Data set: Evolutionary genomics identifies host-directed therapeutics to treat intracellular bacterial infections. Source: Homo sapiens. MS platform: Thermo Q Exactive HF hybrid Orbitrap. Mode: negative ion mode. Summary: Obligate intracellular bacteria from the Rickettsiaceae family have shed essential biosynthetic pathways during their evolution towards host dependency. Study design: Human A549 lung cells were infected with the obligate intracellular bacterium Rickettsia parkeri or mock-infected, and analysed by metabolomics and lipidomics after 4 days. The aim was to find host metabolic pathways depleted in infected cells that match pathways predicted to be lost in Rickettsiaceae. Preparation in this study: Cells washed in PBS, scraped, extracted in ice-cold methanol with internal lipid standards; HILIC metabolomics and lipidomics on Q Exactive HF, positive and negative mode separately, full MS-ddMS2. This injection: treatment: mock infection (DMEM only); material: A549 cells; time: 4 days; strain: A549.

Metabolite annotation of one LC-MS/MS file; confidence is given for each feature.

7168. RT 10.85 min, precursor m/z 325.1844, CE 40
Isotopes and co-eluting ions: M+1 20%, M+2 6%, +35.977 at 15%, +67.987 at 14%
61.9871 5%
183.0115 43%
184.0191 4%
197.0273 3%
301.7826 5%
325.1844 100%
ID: Ion formula C18H29O3S-; adduct and structure open. Class: Benzene and substituted derivatives.
Assigned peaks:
  183.0115 = C8H7O3S-
  197.0273 = C9H9O3S-
  325.1844 = C18H29O3S- (precursor)

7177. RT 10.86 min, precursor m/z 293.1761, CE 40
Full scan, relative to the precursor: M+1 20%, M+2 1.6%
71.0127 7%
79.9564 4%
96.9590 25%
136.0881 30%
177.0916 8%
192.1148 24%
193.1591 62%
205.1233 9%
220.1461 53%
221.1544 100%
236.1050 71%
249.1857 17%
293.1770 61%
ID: Level 4: C17H25O4-.
Assigned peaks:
  177.0916 = C11H13O2-
  192.1148 = C12H16O2-•
  193.1591 = C13H21O-
  205.1233 = C13H17O2- loss of C4H8O2
  220.1461 = C14H20O2-•
  221.1544 = C14H21O2- loss of C3H4O2
  236.1050 = C13H16O4-•
  249.1857 = C16H25O2- loss of CO2
  293.1770 = C17H25O4- (precursor)

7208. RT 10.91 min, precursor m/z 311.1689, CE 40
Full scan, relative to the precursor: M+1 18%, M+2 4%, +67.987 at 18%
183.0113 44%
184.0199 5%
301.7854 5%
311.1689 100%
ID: C17H27O3S-; most likely C17H28O3S as [M-H]-. No structure assigned.
Chance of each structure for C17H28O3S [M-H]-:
  4-undecan-3-ylbenzenesulfonic acid, CCCCCCCCC(CC)c1ccc(S(=O)(=O)O)cc1, p=0.13
  4-undecan-6-ylbenzenesulfonic acid, CCCCCC(CCCCC)c1ccc(S(=O)(=O)O)cc1, p=0.11
  C11-LAS, CCCCCCC(CCCC)c1ccc(S(=O)(=O)O)cc1, p=0.07
  4-undecan-2-ylbenzenesulfonic acid, CCCCCCCCCC(C)c1ccc(S(=O)(=O)O)cc1, p=0.07
  none of these, p=0.62
Assigned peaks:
  183.0113 = C8H7O3S-
  184.0199 = C8H8O3S-•
  311.1689 = C17H27O3S- (precursor)

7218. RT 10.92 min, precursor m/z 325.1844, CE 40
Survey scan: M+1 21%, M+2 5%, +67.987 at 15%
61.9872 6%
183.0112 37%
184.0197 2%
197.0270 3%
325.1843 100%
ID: Ion formula C18H29O3S-; adduct and structure open. Class: Benzene and substituted derivatives.
Assigned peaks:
  183.0112 = C8H7O3S-
  197.0270 = C9H9O3S-
  325.1843 = C18H29O3S- (precursor)

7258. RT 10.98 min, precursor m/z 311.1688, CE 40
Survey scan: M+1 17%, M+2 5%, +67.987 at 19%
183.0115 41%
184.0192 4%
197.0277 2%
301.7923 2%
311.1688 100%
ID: C17H27O3S-; most likely C17H28O3S as [M-H]-. No structure assigned.
Chance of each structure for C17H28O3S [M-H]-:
  4-undecan-3-ylbenzenesulfonic acid, CCCCCCCCC(CC)c1ccc(S(=O)(=O)O)cc1, p=0.13
  4-undecan-6-ylbenzenesulfonic acid, CCCCCC(CCCCC)c1ccc(S(=O)(=O)O)cc1, p=0.11
  C11-LAS, CCCCCCC(CCCC)c1ccc(S(=O)(=O)O)cc1, p=0.07
  4-undecan-2-ylbenzenesulfonic acid, CCCCCCCCCC(C)c1ccc(S(=O)(=O)O)cc1, p=0.07
  none of these, p=0.62
Assigned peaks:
  183.0115 = C8H7O3S-
  197.0277 = C9H9O3S-
  311.1688 = C17H27O3S- (precursor)

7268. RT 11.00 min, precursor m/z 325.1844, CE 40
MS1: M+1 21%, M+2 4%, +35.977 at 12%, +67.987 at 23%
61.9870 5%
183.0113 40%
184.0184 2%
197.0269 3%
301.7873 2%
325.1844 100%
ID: Ion formula C18H29O3S-; adduct and structure open.
Assigned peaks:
  183.0113 = C8H7O3S-
  197.0269 = C9H9O3S-
  325.1844 = C18H29O3S- (precursor)

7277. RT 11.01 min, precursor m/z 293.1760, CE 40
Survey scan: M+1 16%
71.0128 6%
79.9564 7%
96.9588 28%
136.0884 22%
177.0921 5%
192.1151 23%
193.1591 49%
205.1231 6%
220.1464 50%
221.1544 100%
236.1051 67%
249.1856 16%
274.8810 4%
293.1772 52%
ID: Precursor ion composition C17H25O4-; no structure assigned.
Assigned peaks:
  136.0884 = C9H12O-•
  177.0921 = C11H13O2-
  192.1151 = C12H16O2-•
  193.1591 = C13H21O-
  205.1231 = C13H17O2- loss of C4H8O2
  220.1464 = C14H20O2-•
  221.1544 = C14H21O2- loss of C3H4O2
  236.1051 = C13H16O4-•
  249.1856 = C16H25O2- loss of CO2
  293.1772 = C17H25O4- (precursor)

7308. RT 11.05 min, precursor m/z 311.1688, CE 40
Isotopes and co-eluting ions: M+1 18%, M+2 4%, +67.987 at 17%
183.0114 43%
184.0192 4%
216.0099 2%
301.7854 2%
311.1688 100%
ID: C17H27O3S-; most likely C17H28O3S as [M-H]-. No structure assigned.
Chance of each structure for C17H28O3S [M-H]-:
  4-undecan-3-ylbenzenesulfonic acid, CCCCCCCCC(CC)c1ccc(S(=O)(=O)O)cc1, p=0.13
  4-undecan-6-ylbenzenesulfonic acid, CCCCCC(CCCCC)c1ccc(S(=O)(=O)O)cc1, p=0.11
  C11-LAS, CCCCCCC(CCCC)c1ccc(S(=O)(=O)O)cc1, p=0.07
  4-undecan-2-ylbenzenesulfonic acid, CCCCCCCCCC(C)c1ccc(S(=O)(=O)O)cc1, p=0.07
  none of these, p=0.62
Assigned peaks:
  183.0114 = C8H7O3S-
  311.1688 = C17H27O3S- (precursor)

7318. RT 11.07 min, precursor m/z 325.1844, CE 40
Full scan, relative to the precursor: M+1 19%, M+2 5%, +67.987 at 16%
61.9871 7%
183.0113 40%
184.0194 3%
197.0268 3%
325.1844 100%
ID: Ion formula C18H29O3S-; adduct and structure open.
Assigned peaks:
  183.0113 = C8H7O3S-
  197.0268 = C9H9O3S-
  325.1844 = C18H29O3S- (precursor)

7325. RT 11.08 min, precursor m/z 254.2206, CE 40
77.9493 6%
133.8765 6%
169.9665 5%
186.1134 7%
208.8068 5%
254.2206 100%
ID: Not annotated.

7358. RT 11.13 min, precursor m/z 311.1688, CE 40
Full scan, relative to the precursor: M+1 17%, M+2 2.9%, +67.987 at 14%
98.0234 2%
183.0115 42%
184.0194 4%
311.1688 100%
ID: C17H27O3S-; most likely C17H28O3S as [M-H]-. No structure assigned. Class: Benzene and substituted derivatives.
Chance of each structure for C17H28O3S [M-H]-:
  4-undecan-3-ylbenzenesulfonic acid, CCCCCCCCC(CC)c1ccc(S(=O)(=O)O)cc1, p=0.13
  4-undecan-6-ylbenzenesulfonic acid, CCCCCC(CCCCC)c1ccc(S(=O)(=O)O)cc1, p=0.11
  C11-LAS, CCCCCCC(CCCC)c1ccc(S(=O)(=O)O)cc1, p=0.07
  4-undecan-2-ylbenzenesulfonic acid, CCCCCCCCCC(C)c1ccc(S(=O)(=O)O)cc1, p=0.07
  none of these, p=0.62
Assigned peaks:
  183.0115 = C8H7O3S-
  311.1688 = C17H27O3S- (precursor)

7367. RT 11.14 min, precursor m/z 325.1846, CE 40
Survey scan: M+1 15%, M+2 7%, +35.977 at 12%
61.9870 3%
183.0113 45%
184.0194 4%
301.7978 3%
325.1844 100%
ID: C18H29O3S-; most likely C18H30O3S as [M-H]-. No structure assigned. Class: Benzene and substituted derivatives.
Chance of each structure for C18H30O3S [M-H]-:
  4-dodecan-3-ylbenzenesulfonic acid, CCCCCCCCCC(CC)c1ccc(S(=O)(=O)O)cc1, p=0.17
  4-dodecan-6-ylbenzenesulfonic acid, CCCCCCC(CCCCC)c1ccc(S(=O)(=O)O)cc1, p=0.12
  4-dodecan-2-ylbenzenesulfonic acid, CCCCCCCCCCC(C)c1ccc(S(=O)(=O)O)cc1, p=0.06
  Dodecylbenzenesulfonic acid, CCCCCCCCCCCCc1ccc(S(=O)(=O)O)cc1, p=0.05
  none of these, p=0.60
Assigned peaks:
  183.0113 = C8H7O3S-
  325.1844 = C18H29O3S- (precursor)

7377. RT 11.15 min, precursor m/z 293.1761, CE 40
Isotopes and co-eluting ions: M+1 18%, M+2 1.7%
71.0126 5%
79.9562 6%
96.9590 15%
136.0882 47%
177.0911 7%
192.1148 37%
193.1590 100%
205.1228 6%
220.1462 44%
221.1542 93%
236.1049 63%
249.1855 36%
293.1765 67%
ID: Precursor ion composition C17H25O4-; no structure assigned.
Assigned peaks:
  177.0911 = C11H13O2-
  192.1148 = C12H16O2-•
  193.1590 = C13H21O-
  205.1228 = C13H17O2- loss of C4H8O2
  220.1462 = C14H20O2-•
  221.1542 = C14H21O2- loss of C3H4O2
  236.1049 = C13H16O4-•
  249.1855 = C16H25O2- loss of CO2
  293.1765 = C17H25O4- (precursor)

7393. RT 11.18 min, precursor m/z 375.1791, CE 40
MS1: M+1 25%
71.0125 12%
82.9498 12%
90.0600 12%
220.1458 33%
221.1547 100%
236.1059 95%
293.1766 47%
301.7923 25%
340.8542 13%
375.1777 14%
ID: Not annotated.

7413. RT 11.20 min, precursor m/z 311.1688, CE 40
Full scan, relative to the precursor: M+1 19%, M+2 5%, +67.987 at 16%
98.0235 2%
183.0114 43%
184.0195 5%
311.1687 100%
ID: C17H27O3S-; most likely C17H28O3S as [M-H]-. No structure assigned. Class: Benzene and substituted derivatives.
Chance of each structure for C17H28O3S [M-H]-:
  4-undecan-3-ylbenzenesulfonic acid, CCCCCCCCC(CC)c1ccc(S(=O)(=O)O)cc1, p=0.13
  4-undecan-6-ylbenzenesulfonic acid, CCCCCC(CCCCC)c1ccc(S(=O)(=O)O)cc1, p=0.11
  C11-LAS, CCCCCCC(CCCC)c1ccc(S(=O)(=O)O)cc1, p=0.07
  4-undecan-2-ylbenzenesulfonic acid, CCCCCCCCCC(C)c1ccc(S(=O)(=O)O)cc1, p=0.07
  none of these, p=0.62
Assigned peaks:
  183.0114 = C8H7O3S-
  184.0195 = C8H8O3S-•
  311.1687 = C17H27O3S- (precursor)

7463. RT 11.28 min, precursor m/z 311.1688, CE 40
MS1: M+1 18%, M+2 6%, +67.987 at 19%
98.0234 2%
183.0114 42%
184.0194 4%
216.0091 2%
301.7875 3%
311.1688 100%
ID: C17H27O3S-; most likely C17H28O3S as [M-H]-. No structure assigned.
Chance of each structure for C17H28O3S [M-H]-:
  4-undecan-3-ylbenzenesulfonic acid, CCCCCCCCC(CC)c1ccc(S(=O)(=O)O)cc1, p=0.13
  4-undecan-6-ylbenzenesulfonic acid, CCCCCC(CCCCC)c1ccc(S(=O)(=O)O)cc1, p=0.11
  C11-LAS, CCCCCCC(CCCC)c1ccc(S(=O)(=O)O)cc1, p=0.07
  4-undecan-2-ylbenzenesulfonic acid, CCCCCCCCCC(C)c1ccc(S(=O)(=O)O)cc1, p=0.07
  none of these, p=0.62
Assigned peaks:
  183.0114 = C8H7O3S-
  311.1688 = C17H27O3S- (precursor)

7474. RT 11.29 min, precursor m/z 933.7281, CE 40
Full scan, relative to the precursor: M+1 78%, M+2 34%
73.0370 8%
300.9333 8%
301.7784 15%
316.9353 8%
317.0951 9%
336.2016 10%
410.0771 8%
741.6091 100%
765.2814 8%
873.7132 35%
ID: Unknown.

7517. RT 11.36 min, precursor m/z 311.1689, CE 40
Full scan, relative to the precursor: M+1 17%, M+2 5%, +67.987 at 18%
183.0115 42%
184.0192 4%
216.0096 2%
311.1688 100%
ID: C17H27O3S-; most likely C17H28O3S as [M-H]-. No structure assigned.
Chance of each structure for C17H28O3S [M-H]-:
  4-undecan-3-ylbenzenesulfonic acid, CCCCCCCCC(CC)c1ccc(S(=O)(=O)O)cc1, p=0.13
  4-undecan-6-ylbenzenesulfonic acid, CCCCCC(CCCCC)c1ccc(S(=O)(=O)O)cc1, p=0.11
  C11-LAS, CCCCCCC(CCCC)c1ccc(S(=O)(=O)O)cc1, p=0.07
  4-undecan-2-ylbenzenesulfonic acid, CCCCCCCCCC(C)c1ccc(S(=O)(=O)O)cc1, p=0.07
  none of these, p=0.62
Assigned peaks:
  183.0115 = C8H7O3S-
  311.1688 = C17H27O3S- (precursor)
